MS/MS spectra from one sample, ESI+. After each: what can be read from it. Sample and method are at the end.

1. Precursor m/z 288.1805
{253.1436|33[C14H21O4+ (loss of H2O + NH3)] 239.1279|60[C13H19O4+ (loss of CH7NO)] 221.1175|66[C13H17O3+ (loss of CH9NO2)] 203.1067|20[C13H15O2+ (loss of CH11NO3)] 193.1225|9[C12H17O2+ (loss of C2H9NO3)] 175.1119|25[C12H15O+ (loss of C2H11NO4)] 137.0598|100[C8H9O2+ (loss of C6H17NO3)] 125.0598|12[C7H9O2+ (loss of C7H17NO3)] 97.0649|3 95.0856|11[C7H11+ (loss of C7H15NO5)]}
Result: Ion C14H26NO5+, likely [M+NH4]+ of C14H22O5; structure open. Retention 7.6 min.

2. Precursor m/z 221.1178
{221.1169|10[C13H17O3+ (precursor)] 203.1432|4 203.1068|5[C13H15O2+ (loss of H2O)] 175.1117|5[C12H15O+ (loss of CH2O2)] 163.1119|100[C11H15O+ (loss of C2H2O2)] 161.1326|6 161.0963|10[C11H13O+ (loss of C2H4O2)] 147.1170|3 147.0806|3 145.1013|58[C11H13+ (loss of C2H4O3)] 137.0598|33[C8H9O2+ (loss of C5H8O)] 133.1012|5[C10H13+ (loss of C3H4O3)] 125.0598|5[C7H9O2+ (loss of C6H8O)] 123.0805|13[C8H11O+ (loss of C5H6O2)] 121.1013|13[C9H13+ (loss of C4H4O3)] 119.0856|5[C9H11+ (loss of C4H6O3)] 109.0649|4 107.0856|4[C8H11+ (loss of C5H6O3)] 105.0699|10[C8H9+ (loss of C5H8O3)] 95.0492|6[C6H7O+ (loss of C7H10O2)] 81.0701|4[C6H9+ (loss of C7H8O3)]}
Result: Composition C13H17O3+; not identified further. Co-elutes with scan 1, which gives this ion as a fragment: possibly formed in the source. Retention 7.6 min.

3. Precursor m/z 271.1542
{257.0558|17 239.1280|24[C13H19O4+ (loss of CH4O)] 229.0609|20 221.1520|11 221.1177|45[C13H17O3+ (loss of CH6O2)] 203.1067|16[C13H15O2+ (loss of CH8O3)] 193.1589|10[C13H21O+ (loss of CH2O4)] 193.1226|10[C12H17O2+ (loss of C2H6O3)] 175.1119|24[C12H15O+ (loss of C2H8O4)] 157.0996|6 143.0703|20[C7H11O3+ (loss of C7H12O2)] 137.0598|100[C8H9O2+ (loss of C6H14O3)] 133.1013|7[C10H13+ (loss of C4H10O5)] 129.0549|6[C6H9O3+ (loss of C8H14O2)] 125.0598|14[C7H9O2+ (loss of C7H14O3)] 119.0855|8[C9H11+ (loss of C5H12O5)] 111.0441|12[C6H7O2+ (loss of C8H16O3)] 99.0805|7[C6H11O+ (loss of C8H12O4)] 97.0650|8[C6H9O+ (loss of C8H14O4)] 95.0856|15[C7H11+ (loss of C7H12O5)] 83.0493|7[C5H7O+ (loss of C9H16O4)] 81.0701|9[C6H9+ (loss of C8H14O5)]}
Result: Composition C14H23O5+; not identified further. Retention 7.6 min.

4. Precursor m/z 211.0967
{193.1225|4 179.1067|8 151.1118|8 151.0755|28[C9H11O2+ (loss of C2H4O2)] 133.1012|6[C10H13+ (loss of CH2O4)] 133.0649|9[C9H9O+ (loss of C2H6O3)] 121.0649|52[C8H9O+ (loss of C3H6O3)] 119.0856|4 117.0547|100[C5H9O3+ (loss of C6H6O)] 105.0700|4 99.0442|5[C5H7O2+ (loss of C6H8O2)] 95.0492|4 93.0700|14[C7H9+ (loss of C4H6O4)] 91.0543|6[C7H7+ (loss of C4H8O4)] 85.0650|4[C5H9O+ (loss of C6H6O3)] 81.0701|4}
Result: Composition C11H15O4+; not identified further. Retention 7.6 min.

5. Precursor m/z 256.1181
{239.0916|3 149.0599|100[C9H9O2+ (loss of C3H9NO3)] 121.0649|9[C8H9O+ (loss of C4H9NO4)] 117.0547|48[C5H9O3+ (loss of C7H9NO2)] 107.0492|4[C7H7O+ (loss of C5H11NO4)] 105.0336|50[C7H5O+ (loss of C5H13NO4)] 103.0543|4[C8H7+ (loss of C4H11NO5)] 93.0700|6[C7H9+ (loss of C5H9NO5)] 91.0543|15[C7H7+ (loss of C5H11NO5)]}
Result: Composition C12H18NO5+; not identified further. Retention 7.6 min.

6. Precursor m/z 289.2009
{253.1798|14[C15H25O3+ (loss of 2 H2O)] 239.1642|16[C14H23O3+ (loss of CH6O2)] 221.1538|100[C14H21O2+ (loss of CH8O3)] 203.1432|5[C14H19O+ (loss of CH10O4)] 193.1588|38[C13H21O+ (loss of C2H8O4)] 177.1274|31[C12H17O+ (loss of C3H12O4)] 175.1482|10[C13H19+ (loss of C2H10O5)] 161.1326|5[C12H17+ (loss of C3H12O5)] 141.0910|17[C8H13O2+ (loss of C7H16O3)] 137.0961|8[C9H13O+ (loss of C6H16O4)] 137.0598|7[C8H9O2+ (loss of C7H20O3)] 129.0546|7[C6H9O3+ (loss of C9H20O2)] 123.0804|8[C8H11O+ (loss of C7H18O4)] 119.0856|8[C9H11+ (loss of C6H18O5)] 113.0961|13[C7H13O+ (loss of C8H16O4)] 111.0441|8[C6H7O2+ (loss of C9H22O3)] 109.0648|6[C7H9O+ (loss of C8H20O4)] 99.0805|21[C6H11O+ (loss of C9H18O4)] 95.0855|13[C7H11+ (loss of C8H18O5)] 85.1013|7[C6H13+] 81.0701|19[C6H9+] 79.0544|6[C6H7+]}
Result: Ion C15H29O5+, likely [M+H]+ of C15H28O5; structure open. Retention 7.6 min.

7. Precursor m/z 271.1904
{221.1539|100[C14H21O2+ (loss of CH6O2)] 193.1589|59[C13H21O+ (loss of C2H6O3)] 177.1277|41[C12H17O+ (loss of C3H10O3)] 175.1484|18[C13H19+ (loss of C2H8O4)] 155.1068|20[C9H15O2+ (loss of C6H12O2)] 141.0911|17[C8H13O2+ (loss of C7H14O2)] 137.0963|14[C9H13O+ (loss of C6H14O3)] 137.0599|18[C8H9O2+ (loss of C7H18O2)] 133.1012|16[C10H13+ (loss of C5H14O4)] 129.0549|17[C6H9O3+ (loss of C9H18O)] 123.0806|16[C8H11O+ (loss of C7H16O3)] 119.0857|20[C9H11+ (loss of C6H16O4)] 113.0962|50[C7H13O+ (loss of C8H14O3)] 111.0442|27[C6H7O2+ (loss of C9H20O2)] 109.0650|16[C7H9O+ (loss of C8H18O3)] 107.0857|14[C8H11+ (loss of C7H16O4)] 99.0805|25[C6H11O+ (loss of C9H16O3)] 97.0649|15[C6H9O+ (loss of C9H18O3)] 95.0857|34[C7H11+ (loss of C8H16O4)] 93.0700|16[C7H9+ (loss of C8H18O4)] 85.1014|35[C6H13+ (loss of C9H14O4)] 81.0701|43[C6H9+ (loss of C9H18O4)]}
Result: Ion C15H27O4+, likely [M+H]+ of C15H26O4; structure open. Retention 7.6 min.

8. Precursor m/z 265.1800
{265.1795|100[C16H25O3+ (precursor)] 247.1696|66[C16H23O2+ (loss of H2O)] 247.1332|32 219.1741|23[C15H23O+ (loss of CH2O2)] 219.1394|19 205.1588|50[C14H21O+ (loss of C2H4O2)] 205.1226|39[C13H17O2+ (loss of C3H8O)] 201.1641|17[C15H21+ (loss of CH2O2 + H2O)] 191.1069|39[C12H15O2+ (loss of C4H10O)] 187.1483|19[C14H19+ (loss of C2H6O3)] 187.1118|28[C13H15O+ (loss of C3H10O2)] 173.0965|21 163.1119|18[C11H15O+ (loss of C5H10O2)] 159.1171|40[C12H15+ (loss of C4H10O3)] 149.0965|15[C10H13O+ (loss of C6H12O2)] 145.1014|34[C11H13+ (loss of C5H12O3)] 131.0857|20[C10H11+ (loss of C6H14O3)] 119.0857|21[C9H11+ (loss of C7H14O3)] 107.0856|23[C8H11+ (loss of C8H14O3)] 105.0700|17[C8H9+ (loss of C8H16O3)] 95.0856|16[C7H11+ (loss of C9H14O3)] 93.0701|16[C7H9+ (loss of C9H16O3)]}
Result: Composition C16H25O3+; not identified further. Retention 7.7 min.

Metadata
Source given for the study: environmental samples
MS platform: Q Exactive
Extract: solid-phase extraction (PPL)
Material: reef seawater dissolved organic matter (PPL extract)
Setting: coral reef, Moorea
Title: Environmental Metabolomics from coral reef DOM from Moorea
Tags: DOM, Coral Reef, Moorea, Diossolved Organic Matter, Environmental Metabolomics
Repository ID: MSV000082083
